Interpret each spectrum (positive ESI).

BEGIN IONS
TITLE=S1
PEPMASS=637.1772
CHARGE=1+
85.0291 2
267.0653 41 C16H11O4+
295.0603 100 C17H11O5+
313.0699 2
421.0907 2
439.1024 7 C23H19O9+ (loss of C6H14O7)
457.1133 12 C23H21O10+ (loss of C6H12O6)
475.1238 10 C23H23O11+ (loss of C6H10O5)
END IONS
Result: The ion is C29H33O16+. CE 27.5.

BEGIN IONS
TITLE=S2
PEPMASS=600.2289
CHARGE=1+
68.9979 5 C3HO2+
91.0547 11 C7H7+
119.0493 11 C8H7O+
135.0445 3
137.0600 6 C8H9O2+
147.0442 12 C9H7O2+
151.0754 6 C9H11O2+
161.0598 6 C10H9O2+
162.0674 6
163.0389 18 C9H7O3+
167.0706 4
179.0702 16 C10H11O3+
180.0418 7
195.0652 12 C10H11O4+
223.0601 100 C11H11O5+
353.1020 5
371.1127 6
385.1287 6
END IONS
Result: Likely formula C27H34O14 ([M+NH4]+, ion C27H38NO14+). CE 27.5.

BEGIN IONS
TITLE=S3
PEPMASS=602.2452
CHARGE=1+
119.0493 3
131.0495 2
133.0284 3
137.0599 14 C8H9O2+
147.0445 5 C9H7O2+
151.0757 6 C9H11O2+
161.0597 2
163.0752 3
165.0548 10 C9H9O3+
167.0703 14 C9H11O3+
179.0703 61 C10H11O3+
183.0651 2
193.0860 4
197.0812 6 C10H13O4+
225.0758 100 C11H13O5+
375.1447 2
387.1421 2
405.1925 6 C22H29O7+ (loss of C5H11NO7)
END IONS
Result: Likely formula C27H36O14 ([M+NH4]+, ion C27H40NO14+). Class: Lignan glycosides. CE 27.5.

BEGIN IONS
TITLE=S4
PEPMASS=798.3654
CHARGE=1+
72.0816 4
85.0289 1
100.0757 1
112.1121 1
123.0442 8 C7H7O2+
165.0547 12 C9H9O3+
221.1281 1
222.1125 100 C12H16NO3+
236.1282 9 C13H18NO3+
293.1863 3
310.2116 2
384.1654 13 C18H26NO8+
456.2508 1
457.2366 2
474.2600 10 C25H36N3O6+
636.3132 2
798.3655 40 C37H56N3O16+ precursor
END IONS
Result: Likely formula C37H55N3O16 ([M+H]+, ion C37H56N3O16+). Class: Phenols. CE 27.5.

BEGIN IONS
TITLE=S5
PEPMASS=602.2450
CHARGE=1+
149.0597 14 C9H9O2+
161.0597 82 C10H9O2+
167.0703 24 C9H11O3+
175.0751 10 C11H11O2+
177.0546 8 C10H9O3+
191.0702 11 C11H11O3+
192.0782 6
203.0703 100 C12H11O3+
209.0806 9 C11H13O4+
221.0807 40 C12H13O4+
233.0808 19 C13H13O4+
315.1221 7
325.1068 6 C19H17O5+
357.1331 19
369.1332 7
375.1437 32 C20H23O7+
387.1433 12
405.1535 6
END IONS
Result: Likely formula C27H36O14 ([M+NH4]+, ion C27H40NO14+). CE 27.5.

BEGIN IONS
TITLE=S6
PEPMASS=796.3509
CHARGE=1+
72.0817 4
112.1122 2
129.1387 2
135.0440 2
145.0287 4
155.1181 1
163.0390 68 C9H7O3+
165.0542 2
220.0970 100 C12H14NO3+
236.1287 7 C13H18NO3+
293.1853 4
310.2126 10 C16H28N3O3+
382.1490 1
454.2354 2
455.2186 3
472.2415 4
634.2976 2
796.3502 48 C37H54N3O16+ precursor
END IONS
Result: Likely formula C37H53N3O16 ([M+H]+, ion C37H54N3O16+). Class: Organooxygen compounds. CE 27.5.

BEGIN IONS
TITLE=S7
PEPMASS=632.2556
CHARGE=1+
93.0341 8 C6H5O+
106.0418 8
121.0650 17 C8H9O+
125.0598 6 C7H9O2+
137.0598 14 C8H9O2+
149.0598 37 C9H9O2+
151.0753 7 C9H11O2+
153.0910 10 C9H13O2+
165.0546 12 C9H9O3+
167.0702 6 C9H11O3+
177.0546 22 C10H9O3+
179.0702 67 C10H11O3+
181.0859 20 C10H13O3+
191.0702 7 C11H11O3+
193.0861 7 C11H13O3+
197.0809 7 C10H13O4+
209.0809 100 C11H13O4+
225.0757 83 C11H13O5+
END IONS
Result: Likely formula C28H38O15 ([M+NH4]+, ion C28H42NO15+). CE 27.5.

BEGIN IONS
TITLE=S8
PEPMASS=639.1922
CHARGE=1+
107.0496 12 C7H7O+
121.0287 4 C7H5O2+
147.0441 5 C9H7O2+
175.0389 10 C10H7O3+
176.0468 2
177.0185 2
223.0756 1
241.0854 5 C15H13O3+
251.0703 4 C16H11O3+
269.0808 96 C16H13O4+
279.0647 4
297.0758 100 C17H13O5+
315.0864 5 C17H15O6+
423.1082 2
441.1183 2
459.1288 11 C23H23O10+ (loss of C6H12O6)
END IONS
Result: Likely formula C29H34O16 ([M+H]+, ion C29H35O16+). CE 27.5.

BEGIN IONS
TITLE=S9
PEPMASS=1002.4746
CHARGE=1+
81.0342 5 C5H5O+
85.0291 100 C4H5O2+
91.0397 7 C3H7O3+
97.0290 25 C5H5O2+
99.0445 5 C5H7O2+
109.0288 14 C6H5O2+
109.1016 4 C8H13+
121.1012 4
127.0392 30 C6H7O3+
145.0496 40 C6H9O4+
163.0601 10 C6H11O5+
255.2099 7
273.2213 6 C19H29O+
289.0920 4
325.1129 66 C12H21O10+
337.2372 24 C20H33O4+
487.1667 7 C18H31O15+
499.2899 9 C26H43O9+
END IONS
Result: Likely formula C44H72O24 ([M+NH4]+, ion C44H76NO24+). Class: Prenol lipids. CE 27.5.
Ranked candidates for C44H72O24 [M+NH4]+: CC1(C(=O)OC2OC(CO)C(O)C(O)C2O)CCCC2(C)C3CCC4(OC5OC(CO)C(O)C(OC6OC(CO)C(O)C(O)C6O)C5OC5OC(CO)C(O)C(O)C5O)CC3(CCC12)CC4(C)O (18%) | other (82%)

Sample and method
Study organism: Selaginella moellendorffii
Instrument: Q Exactive
Dataset: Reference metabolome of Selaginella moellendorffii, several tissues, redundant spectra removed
